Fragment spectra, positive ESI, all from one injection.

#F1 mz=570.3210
strong (>30%): 169.135 [C9H17N2O+] 197.129 [C10H17N2O2+] 261.117 [C7H15N7O4+•]
medium (5-30%): 147.078 170.137 185.166 [C10H21N2O+] 198.130 227.064 [C4H11N4O7+] 228.135 [C10H18N3O3+] 244.092 310.212 [C16H28N3O3+] 357.175 [C10H25N6O8+] 374.198 424.253 [C15H34N7O7+] 570.319 [C25H44N7O8+ (precursor)]
weak (<5%): 86.102 101.077 183.116 200.141 202.080 213.157 226.076 245.097 262.117 266.150 311.215 340.146 425.248
-> Ion C25H44N7O8+, likely [M+H]+ of C25H43N7O8; structure open. Likely class: Polypeptides. Elutes at 2.7 min.

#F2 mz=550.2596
strong (>30%): 84.049 101.075 129.070 [C10H9+] 146.094 211.119 [C9H15N4O2+] 212.102 [C7H12N6O2+•] 231.114 [C13H15N2O2+] 239.114 240.099 257.125 [C10H17N4O4+] 276.131 [C9H18N5O5+] 277.119 368.153 [C10H22N7O8+]
medium (5-30%): 110.077 128.087 129.104 166.086 [C9H12NO2+] 167.083 195.077 [C9H11N2O3+] 222.089 [C10H12N3O3+] 229.131 241.102 269.120 [C6H17N6O6+] 294.140 [C9H20N5O6+] 342.139 351.128 [C10H19N6O8+] 385.181 532.249
-> Ion C24H36N7O8+, likely [M+H]+ of C24H35N7O8; structure open. Likely class: Polypeptides. Elutes at 2.7 min.
Chance of each structure for C24H35N7O8 [M+H]+: NC(=O)CCC(N)C(=O)NC(CCC(N)=O)C(=O)NC(CCC(N)=O)C(=O)NC(Cc1ccccc1)C(=O)O (in silico), p=0.17 | CC(NC(=O)CN)C(=O)NC(CCC(N)=O)C(=O)NC(CCC(N)=O)C(=O)NC(Cc1ccccc1)C(=O)O (in silico), p=0.03 | other, p=0.80

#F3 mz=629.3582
strong (>30%): 240.099 242.149 243.132 257.125 370.206 371.195 [C18H29NO7+•]
medium (5-30%): 86.103 101.074 129.067 129.105 131.120 132.103 [C6H14NO2+] 146.098 197.133 [C15H17+] 208.097 [C11H14NO3+] 211.122 212.105 [C11H16O4+•] 225.121 239.114 241.099 258.110 260.161 [C11H22N3O4+] 353.179 [C11H25N6O7+] 354.170 [C18H26O7+•] 368.154 [C10H22N7O8+] 388.221 [C16H30N5O6+] 498.269 629.359 [C27H49N8O9+ (precursor)]
-> Ion C27H49N8O9+, likely [M+H]+ of C27H48N8O9; structure open. Likely class: Polypeptides. Elutes at 3.0 min.

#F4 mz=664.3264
strong (>30%): 169.099 185.092 [C8H13N2O3+] 228.134 [C10H18N3O3+] 256.128 350.170 437.197
medium (5-30%): 110.070 116.074 129.105 141.105 157.101 [C12H13+] 185.131 187.108 [C8H15N2O3+] 188.113 201.127 211.108 [C10H15N2O3+] 238.115 [C6H16N5O5+] 244.127 253.117 257.130 280.130 282.106 [C7H16N5O7+] 315.164 351.171 352.177 367.197 419.191 664.324 [C30H46N7O10+ (precursor)]
-> Ion C30H46N7O10+, likely [M+H]+ of C30H45N7O10; structure open. Likely class: Polypeptides. Elutes at 3.1 min.

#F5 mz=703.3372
strong (>30%): 226.118 354.178 358.171
medium (5-30%): 129.105 136.080 157.065 [C11H9O+] 166.090 185.092 [C8H13N2O3+] 198.125 [C9H16N3O2+] 199.109 [C9H15N2O3+] 209.099 227.118 [C14H15N2O+] 239.117 242.153 243.141 253.118 [C12H17N2O4+] 257.124 261.116 326.180 341.142 [C9H21N6O8+] 350.171 351.180 355.181 359.173 460.217 461.230 478.229 484.240 [C21H34N5O8+]
-> Ion C32H47N8O10+, likely [M+H]+ of C32H46N8O10; structure open. Elutes at 3.2 min.
Chance of each structure for C32H46N8O10 [M+H]+: NC(=O)CCC(NC(=O)C1CCCN1)C(=O)NC(CCC(N)=O)C(=O)N1CCCC1C(=O)NC(CO)C(=O)NC(Cc1ccccc1)C(=O)O (in silico), p=0.13 | other, p=0.87

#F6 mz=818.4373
strong (>30%): 211.145 [C11H19N2O2+] 292.130 339.206 399.260 400.262 420.185 527.316 630.328 818.438 [C38H60N9O11+ (precursor)]
medium (5-30%): 129.107 136.077 [C8H10NO+] 181.096 [C7H11N5O+•] 183.149 [C10H19N2O+] 189.128 [C13H17O+] 226.119 [C10H16N3O3+] 257.123 293.134 309.156 407.267 421.191 435.264 509.310 510.291 517.241 602.327 631.343 743.404 744.411 [C37H56N6O10+•]
-> Ion C38H60N9O11+, likely [M+H]+ of C38H59N9O11; structure open. Likely class: Polypeptides. Elutes at 3.4 min.

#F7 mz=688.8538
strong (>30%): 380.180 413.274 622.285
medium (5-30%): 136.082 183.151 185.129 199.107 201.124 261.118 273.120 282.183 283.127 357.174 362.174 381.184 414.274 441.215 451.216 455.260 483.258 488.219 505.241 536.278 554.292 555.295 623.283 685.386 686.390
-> Not annotated. Elutes at 3.7 min.

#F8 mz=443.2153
strong (>30%): 145.031 177.056 [C10H9O3+]
medium (5-30%): 117.039 137.064 178.062 250.142 267.167
weak (<5%): 89.044 102.061 116.073 120.091 121.089 134.039 135.046 147.041 147.077 149.061 151.071 179.071 [C10H11O3+] 181.106 183.146 208.096 215.134 268.168 274.983 321.233 322.194 366.194
-> Ion formula C24H31N2O6+; adduct and structure open. Likely class: Cinnamic acids and derivatives. Elutes at 4.2 min.

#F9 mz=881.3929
strong (>30%): 177.056 [C10H9O3+] 265.153 441.201
medium (5-30%): 178.059 266.156 291.132 426.202 [C23H28N3O5+] 442.201 618.326 619.322
weak (<5%): 145.030 243.109 245.126 247.143 292.136 354.176 359.171 374.202 443.206 462.267 480.277 487.229 488.219 601.298 614.326 620.332 878.480 879.488
-> Ion formula C48H57N4O12+; adduct and structure open. Elutes at 4.3 min.

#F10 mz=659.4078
strong (>30%): 199.183 217.132 227.176 [C12H23N2O2+] 245.129 [C14H17N2O2+] 320.160
medium (5-30%): 86.103 110.075 120.086 169.098 [C8H13N2O2+] 187.112 [C13H15O+] 211.142 214.153 216.094 223.108 [C11H15N2O3+] 225.126 228.174 242.146 [C6H20N5O5+] 243.137 243.166 257.124 [C10H17N4O4+] 300.188 [C9H26N5O6+] 321.161 340.264 [C23H34NO+] 433.244 [C22H33N4O5+] 438.301 [C28H40NO3+]
weak (<5%): 129.106 261.124 [C14H17N2O3+] 331.173 [C12H23N6O5+]
-> Ion C34H55N6O7+, likely [M+H]+ of C34H54N6O7; structure open. Likely class: Polypeptides. Elutes at 4.4 min.

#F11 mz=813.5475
strong (>30%): 353.247 [C24H33O2+] 371.256 389.268 [C24H37O4+]
medium (5-30%): 129.110 177.060 245.151 271.169 [C18H23O2+] 277.218 [C18H29O2+] 335.236 [C24H31O+] 336.238 337.248 354.247 355.262 [C24H35O2+] 356.262 372.265 [C24H36O3+•] 373.274 [C24H37O3+] 374.267 390.266 407.261 421.342 439.200
weak (<5%): 147.110 153.107 207.063 351.245 380.283 389.165 391.277
-> Ion formula C48H77O10+; adduct and structure open. Likely class: Steroids and steroid derivatives. Elutes at 5.1 min.

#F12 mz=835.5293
strong (>30%): 429.258 431.276
medium (5-30%): 353.247 355.268 371.262 373.270 [C22H38NaO3+] 374.272 389.266 [C22H38NaO4+] 390.273 391.279 424.300 430.261 432.281 447.265
weak (<5%): 86.103 129.105 177.053 185.096 335.228 354.248 356.259 370.212 372.257 392.282 393.289 425.307 [C28H41O3+] 426.314 427.243 [C33H31+]
-> Ion formula C48H76NaO10+; adduct and structure open. Likely class: Steroids and steroid derivatives. Elutes at 5.1 min.
Chance of each structure for C24H38O5 [2M+Na]+: 7-Ketodeoxycholic acid, CC(CCC(=O)O)C1CCC2C3C(=O)CC4CC(O)CCC4(C)C3CC(O)C12C, p=0.17 | other, p=0.83

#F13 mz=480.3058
strong (>30%): 184.073 [C5H15NO4P+] 308.294 [C20H38NO+] 339.289 [C21H39O3+]
medium (5-30%): 97.107 98.991 104.110 109.105 109.129 121.106 125.001 135.120 149.132 [C11H17+] 216.071 240.097 265.250 306.275 309.303 337.271 340.285 [C20H38NO3+]
weak (<5%): 81.075 93.075 110.108 123.115 125.103 150.135 173.129 210.085 247.232
-> Ion formula C23H47NO7P+; adduct and structure open. Likely class: Glycerophospholipids. Elutes at 6.7 min.

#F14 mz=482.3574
strong (>30%): 104.111 184.074 [C5H15NO4P+]
medium (5-30%): 86.101 125.003 482.356 [C24H53NO6P+ (precursor)]
weak (<5%): 98.990 105.115 166.063 [C5H13NO3P+] 185.079 308.290 339.283 340.281 421.207
-> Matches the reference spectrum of LPC O-16:0: C24H52NO6P, ion [M+H]+. Alternative with the same formula: PC O-16:0. Class: ether lysophosphatidylcholine. Elutes at 6.7 min.

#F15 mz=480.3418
strong (>30%): 104.111 125.003 181.027 [C5H10O5P+] 184.074 [C5H15NO4P+]
medium (5-30%): 86.102 240.098 480.342 [C24H51NO6P+ (precursor)]
weak (<5%): 98.989 105.113 166.065 182.029 185.078 186.080 241.102
-> Ion formula C24H51NO6P+; adduct and structure open. Likely class: Glycerophospholipids. Elutes at 6.8 min.

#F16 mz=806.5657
strong (>30%): 184.073 [C5H15NO4P+]
medium (5-30%): 146.965 146.983 168.120 185.077 213.070 [C17H9+] 221.145 502.352 567.226 623.483 624.502 [C40H66NO4+] 625.139 747.478 747.505 748.488 778.486
-> Lipid PC 38:6 (C46H80NO8P, [M+H]+); chains and positions are not fixed. Elutes at 6.8 min.

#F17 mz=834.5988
strong (>30%): 184.074 [C5H15NO4P+]
medium (5-30%): 104.113 119.089 146.963 185.076 502.327 529.251 647.504 834.592 [C48H85NO8P+ (precursor)]
weak (<5%): 146.986 225.166 244.121 266.160 372.057 483.241 518.323 [C26H49NO7P+] 651.522 780.532
-> Lipid PC 40:6 (C48H84NO8P, [M+H]+); chains and positions are not fixed. Elutes at 6.8 min.

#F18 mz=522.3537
strong (>30%): 184.073 [C5H15NO4P+]
medium (5-30%): 86.103 104.111 185.075
weak (<5%): 121.101 125.004 163.019 173.028 193.157 258.110 283.801 339.284 445.236 502.325 522.353 [C26H53NO7P+ (precursor)]
-> [M+H]+ of LPC 18:1, C26H52NO7P; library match, given at the level the spectrum supports. Double-bond position and branching are not determined. Belongs to lysophosphatidylcholine. Elutes at 6.9 min.

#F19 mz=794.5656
strong (>30%): 184.074 [C5H15NO4P+]
medium (5-30%): 147.110 185.080 186.078 191.127 [C9H19O4+] 651.517 721.480 [C41H70O8P+] 780.547 781.550 782.546 792.545
weak (<5%): 100.111 146.990 233.171 239.089 311.148 385.261 425.267 447.349 549.219 603.208 623.482 [C37H68O5P+] 723.487 735.509 743.470 747.501 758.568 790.559
-> Ion formula C45H81NO8P+; adduct and structure open. Likely class: Glycerophospholipids. Elutes at 8.4 min.

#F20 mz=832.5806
strong (>30%): 184.074 [C5H15NO4P+]
medium (5-30%): 146.984 [C4H4O4P+] 649.511 773.502 832.579 [C48H83NO8P+ (precursor)]
weak (<5%): 133.088 164.997 185.075 186.079 191.128 207.999 522.348 627.543 645.476 646.484 647.494 650.525 651.537 769.471 770.461 771.479 772.480 774.515 774.559 775.499 828.549 829.558 830.559
-> Ion C48H83NO8P+, likely [M+H]+ of C48H82NO8P; structure open. Likely class: Glycerophospholipids. Elutes at 9.2 min.

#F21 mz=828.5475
strong (>30%): 146.983 184.074 645.483
medium (5-30%): 189.131 191.133 369.189 575.502 623.507 627.534 646.485 647.506 [C43H67O4+] 648.506 649.511 698.488 756.542 757.547 769.484 770.476 [C42H70NNaO8P+] 771.485 [C42H71NNaO8P+•] 773.513 804.544 828.548 [C46H80NNaO8P+ (precursor)]
weak (<5%): 186.120 213.111 441.237 645.373 758.522 772.510
-> Ion formula C46H80NNaO8P+; adduct and structure open. Likely class: Glycerophospholipids. This ion alone may not settle the call. Elutes at 9.7 min.

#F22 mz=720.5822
strong (>30%): 184.075 [C5H15NO4P+]
medium (5-30%): 221.130 [C10H22O3P+] 227.122 263.178 [C13H28O3P+] 576.507 577.514 578.511 579.514 681.504 682.435 718.572 720.578
weak (<5%): 99.086 109.105 123.043 [C7H7O2+] 181.117 186.083 209.120 239.147 268.191 325.143 329.161 349.157 410.697 447.302 480.335 493.238 586.963
-> Lipid: PC O-32:0 (C40H82NO7P, [M+H]+). Sum composition; the individual chains are not resolved. Elutes at 9.9 min.

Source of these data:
Sample origin: Mus musculus
Mass spectrometer: maXis 4G
Preparation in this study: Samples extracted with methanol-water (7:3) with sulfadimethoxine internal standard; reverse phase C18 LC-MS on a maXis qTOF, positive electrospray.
Extract: methanol-water (7:3)
Treatment: PLT bile acid gavage
Material: stomach
Study: Bile acids gavage experiment
Keywords: bile acids, mice
